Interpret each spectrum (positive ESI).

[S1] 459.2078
397.234 (5), 344.144 (4, C14H22N3O7+), 326.131 (4), 298.134 (7), 280.133 (9, C18H18NO2+), 254.099 (4, C7H16N3O7+), 246.078 (16), 245.077 (100, C9H13N2O6+), 230.115 (4, C9H16N3O4+), 228.069 (8), 227.066 (49, C9H11N2O5+), 218.085 (7), 217.082 (63, C8H13N2O5+), 216.134 (4, C9H18N3O3+), 215.141 (14), 201.126 (6, C14H17O+), 200.075 (10), 199.071 (53, C8H11N2O4+), 197.128 (6, C10H17N2O2+), 187.108 (8, C8H15N2O3+), 182.052 (4), 181.060 (32, C8H9N2O3+), 173.091 (8, C7H13N2O3+), 172.060 (6, C7H10NO4+), 155.083 (7, C7H11N2O2+), 147.077 (5, C5H11N2O3+), 139.049 (4, C6H7N2O2+), 136.039 (4), 134.041 (4), 133.063 (5), 129.067 (4), 116.096 (4), 116.070 (55, C5H10NO2+), 102.054 (15, C4H8NO2+), 86.097 (4, C5H12N+), 84.043 (5)
Call: Ion C19H31N4O9+, likely [M+H]+ of C19H30N4O9; structure open. Class: Carboxylic acids and derivatives. Confidence 0.98. Elutes at 142 s.
Chance of each structure for C19H30N4O9 [M+H]+: 0.10 CC(C)C(NC(=O)C(CC(=O)O)NC(=O)C(N)CCC(=O)O)C(=O)N1CCCC1C(=O)O (in silico); 0.05 CC(C)C(NC(=O)C(CCC(=O)O)NC(=O)C(N)CC(=O)O)C(=O)N1CCCC1C(=O)O (in silico); 0.85 not listed

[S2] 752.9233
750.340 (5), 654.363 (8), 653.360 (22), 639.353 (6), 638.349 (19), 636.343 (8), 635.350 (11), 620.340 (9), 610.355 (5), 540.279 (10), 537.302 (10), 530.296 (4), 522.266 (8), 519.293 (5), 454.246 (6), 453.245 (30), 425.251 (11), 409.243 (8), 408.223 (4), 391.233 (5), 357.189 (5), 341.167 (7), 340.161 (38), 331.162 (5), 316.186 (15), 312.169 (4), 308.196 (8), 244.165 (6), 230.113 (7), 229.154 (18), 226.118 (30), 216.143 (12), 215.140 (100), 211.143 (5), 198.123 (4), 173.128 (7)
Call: Unassigned. Elutes at 227 s.

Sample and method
Source given for the study: environmental samples
Mass spectrometer: maXis
Preparation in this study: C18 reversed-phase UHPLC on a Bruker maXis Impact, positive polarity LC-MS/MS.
Sample metadata: setting: cave; material: bacterial isolate
Study: Cave Bacteria Metabolic Profiling
